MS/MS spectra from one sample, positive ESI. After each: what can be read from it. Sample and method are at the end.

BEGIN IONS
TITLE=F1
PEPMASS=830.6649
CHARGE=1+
124.995 4
184.073 77 C5H15NO4P+
185.076 15
264.261 5
647.509 22
650.638 7
654.614 6
668.662 16
764.566 4
764.590 13
772.580 2
772.610 30
772.634 8
772.667 18
778.614 13 C46H85NO6P+ loss of CH8O2
812.678 4
816.692 6
822.701 12
823.643 15
823.676 19
823.702 17
830.672 100 C47H93NO8P+ (precursor)
END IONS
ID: PC 39:1, C47H92NO8P, [M+H]+; phosphatidylcholine by its class-specific fragments. Sum composition; the individual chains are not resolved. Retention time: 8.5 min.

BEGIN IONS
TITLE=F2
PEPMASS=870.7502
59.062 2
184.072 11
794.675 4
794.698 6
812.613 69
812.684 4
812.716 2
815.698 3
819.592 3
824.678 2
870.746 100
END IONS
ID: No confident match or formula. Retention time: 8.5 min.

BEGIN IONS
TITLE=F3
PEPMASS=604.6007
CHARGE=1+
252.271 5 C17H34N+
264.269 44 C18H34N+
282.279 7 C18H36NO+
340.359 2
364.357 1
574.581 2
586.590 10 C40H76NO+ loss of H2O
587.412 1
602.651 2
604.603 100 C40H78NO2+ (precursor)
END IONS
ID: Composition C40H78NO2+; not identified further. Class: Sphingolipids. Estimated probability 1.00. Retention time: 8.5 min.

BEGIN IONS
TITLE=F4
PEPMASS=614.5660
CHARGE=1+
313.275 14 C19H37O3+
327.291 5 C20H39O3+
341.308 12 C21H41O3+
579.535 100 C37H71O4+ loss of H2O + NH3
597.543 3
614.571 14 C37H76NO5+ (precursor)
END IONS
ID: Best ion formula, uncertain: C37H76NO5+. Retention time: 8.5 min.

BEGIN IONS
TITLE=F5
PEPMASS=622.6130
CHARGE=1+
236.237 9 C16H30N+
250.253 2
252.268 3
264.268 34 C18H34N+
282.279 5 C18H36NO+
574.592 2
586.591 9 C40H76NO+ loss of 2 H2O
604.603 100 C40H78NO2+ loss of H2O
622.612 22 C40H80NO3+ (precursor)
END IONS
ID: ceramide; Cer 18:1;O2/22:0; C40H79NO3; [M+H]+. Double-bond positions are not determined. Retention time: 8.6 min.

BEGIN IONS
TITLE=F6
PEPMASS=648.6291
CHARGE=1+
252.269 3
264.269 38 C18H34N+
282.279 5 C18H36NO+
600.609 2
612.607 9 C42H78NO+ loss of 2 H2O
630.619 100 C42H80NO2+ loss of H2O
648.628 23 C42H82NO3+ (precursor)
END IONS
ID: [M+H]+ of Cer 18:1;O2/24:1, C42H81NO3 (rule-based lipid annotation). Double-bond positions are not determined. Retention time: 8.6 min.

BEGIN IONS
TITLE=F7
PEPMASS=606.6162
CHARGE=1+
266.285 21 C18H36N+
280.115 1
284.294 5 C18H38NO+
335.171 1
340.358 7 C22H46NO+
550.632 3 C38H80N+ loss of C2O2
588.606 27 C40H78NO+ loss of H2O
604.675 1
606.619 100 C40H80NO2+ (precursor)
END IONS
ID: Composition C40H80NO2+; not identified further. Class: Sphingolipids. Estimated probability 1.00. Retention time: 8.7 min.

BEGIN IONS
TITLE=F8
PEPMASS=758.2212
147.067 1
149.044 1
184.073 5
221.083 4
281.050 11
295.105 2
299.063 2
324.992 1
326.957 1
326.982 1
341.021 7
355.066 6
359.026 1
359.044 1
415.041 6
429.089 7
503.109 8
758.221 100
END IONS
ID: Unknown. Retention time: 8.7 min.

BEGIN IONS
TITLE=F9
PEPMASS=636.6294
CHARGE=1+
250.252 7 C17H32N+
252.268 3
264.268 37 C18H34N+
282.279 5 C18H36NO+
588.605 2
600.606 11 C41H78NO+ loss of 2 H2O
618.617 100 C41H80NO2+ loss of H2O
636.628 22 C41H82NO3+ (precursor)
END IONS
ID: Head-group and chain ions give ceramide: Cer 18:1;O2/23:0, C41H81NO3, [M+H]+. Retention time: 8.8 min.

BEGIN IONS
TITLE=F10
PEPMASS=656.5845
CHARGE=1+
183.177 2
211.204 1
309.058 1
355.285 4 C21H39O4+
369.302 1
383.314 40 C23H43O4+
411.347 23 C25H47O4+
439.379 41 C27H51O4+
467.408 9 C29H55O4+
495.435 12
523.470 21 C33H63O4+
549.290 1
551.483 2
551.503 5 C35H67O4+
551.524 1
579.548 2
591.365 2
621.571 1
621.594 1
656.580 100 C39H78NO6+ (precursor)
END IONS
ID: triacylglycerol; TG 36:0; C39H74O6; [M+NH4]+. Retention time: 8.8 min.

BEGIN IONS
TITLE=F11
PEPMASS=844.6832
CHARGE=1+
116.966 1
134.977 1
184.073 13 C5H15NO4P+
195.034 5
472.711 1
654.609 1
658.609 1
749.469 1
778.605 1
785.537 1
786.597 16 C44H85NO8P+ loss of C4H10
827.668 1
837.671 3
837.691 3
838.667 1
844.681 100 C48H95NO8P+ (precursor)
END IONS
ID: PC 40:1, C48H94NO8P, [M+H]+; phosphatidylcholine by its class-specific fragments. Only the total of carbons and double bonds is known. Retention time: 8.8 min.

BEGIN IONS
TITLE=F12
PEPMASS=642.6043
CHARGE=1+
341.305 29 C21H41O3+
448.339 2
607.567 100 C39H75O4+ loss of H2O + NH3
625.564 4
642.605 21 C39H80NO5+ (precursor)
END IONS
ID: diacylglycerol; DG 18:0_18:0; C39H76O5; [M+NH4]+. Retention time: 9.0 min.

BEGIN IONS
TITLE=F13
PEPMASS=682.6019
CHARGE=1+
95.084 1
121.100 1
135.113 1
189.160 1
239.243 1
265.268 1
311.281 1
367.334 7
381.299 3 C23H41O4+
383.314 23 C23H43O4+
385.344 15
409.330 43 C25H45O4+
411.348 4 C25H47O4+
428.010 1
437.362 7 C27H49O4+
495.437 3
497.281 1
523.471 10 C33H63O4+
549.470 4
549.499 3
552.345 1
577.517 28 C37H69O4+
609.370 2
609.409 3
646.646 1
647.612 1
664.665 7
665.453 7
665.480 1
680.408 3
682.599 100 C41H80NO6+ (precursor)
END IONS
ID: triacylglycerol; TG 38:1; C41H76O6; [M+NH4]+. Only the total of carbons and double bonds is known. Retention time: 9.0 min.

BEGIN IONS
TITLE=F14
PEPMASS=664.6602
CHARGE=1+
264.268 5 C18H34N+
266.284 3
278.284 32 C19H36N+
296.295 5 C19H38NO+
616.638 2
628.639 9 C43H82NO+ loss of 2 H2O
646.649 100 C43H84NO2+ loss of H2O
664.660 24 C43H86NO3+ (precursor)
END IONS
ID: Ion C43H86NO3+, likely [M+H]+ of C43H85NO3; structure open. Class: Sphingolipids. Estimated probability 0.99. Retention time: 9.1 min.

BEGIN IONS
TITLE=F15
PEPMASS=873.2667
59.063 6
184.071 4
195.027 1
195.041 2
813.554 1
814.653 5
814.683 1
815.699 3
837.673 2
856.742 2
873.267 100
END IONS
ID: Unassigned. Retention time: 9.1 min.

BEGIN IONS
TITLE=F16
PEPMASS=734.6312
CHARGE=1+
184.072 7
356.967 2
385.004 2
435.350 6 C27H47O4+
437.360 16 C27H49O4+
439.374 5
461.364 19 C29H49O4+
463.383 5
489.384 2
493.449 2
519.452 1
547.475 4 C35H63O4+
549.488 2
573.499 1
575.501 65 C37H67O4+
609.255 3
686.646 3
717.601 5 C45H81O6+ loss of NH3
734.632 100 C45H84NO6+ (precursor)
END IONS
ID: triacylglycerol; TG 42:3; C45H80O6; [M+NH4]+. Retention time: 9.1 min.

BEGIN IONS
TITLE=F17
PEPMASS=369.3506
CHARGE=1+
57.071 2 C4H9+
59.062 1
67.053 1 C5H7+
81.071 3 C6H9+
95.086 5 C7H11+
105.068 2
107.088 3
109.101 2 C8H13+
119.093 1
121.103 2 C9H13+
123.116 3 C9H15+
133.099 2
135.118 8 C10H15+
146.107 1
147.118 11 C11H15+
149.135 3
151.152 1
161.132 12 C12H17+
163.153 3
175.147 5 C13H19+
195.036 2
201.160 2
203.179 2 C15H23+
205.193 8
207.899 2
215.184 4
219.203 5
233.224 3
243.212 3 C18H27+
259.246 2
271.239 2
273.262 2
309.015 2
324.319 2
324.336 1
369.352 100 C27H45+ (precursor)
END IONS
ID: Composition C27H45+; not identified further. Class: Steroids and steroid derivatives. Estimated probability 0.99. Retention time: 9.2 min.

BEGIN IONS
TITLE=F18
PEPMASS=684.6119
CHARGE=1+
239.241 1
341.017 1
369.357 2
383.318 3 C23H43O4+
387.356 2
411.346 40 C25H47O4+
429.099 1
439.380 33 C27H51O4+
467.409 36 C29H55O4+
495.436 15
495.466 2
523.472 14 C33H63O4+
551.506 11 C35H67O4+
684.615 100 C41H82NO6+ (precursor)
END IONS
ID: Level 3: TG 38:0 | C41H78O6 | [M+NH4]+. Retention time: 9.2 min.

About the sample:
Method: positive mode
Run type: pooled QC
Study: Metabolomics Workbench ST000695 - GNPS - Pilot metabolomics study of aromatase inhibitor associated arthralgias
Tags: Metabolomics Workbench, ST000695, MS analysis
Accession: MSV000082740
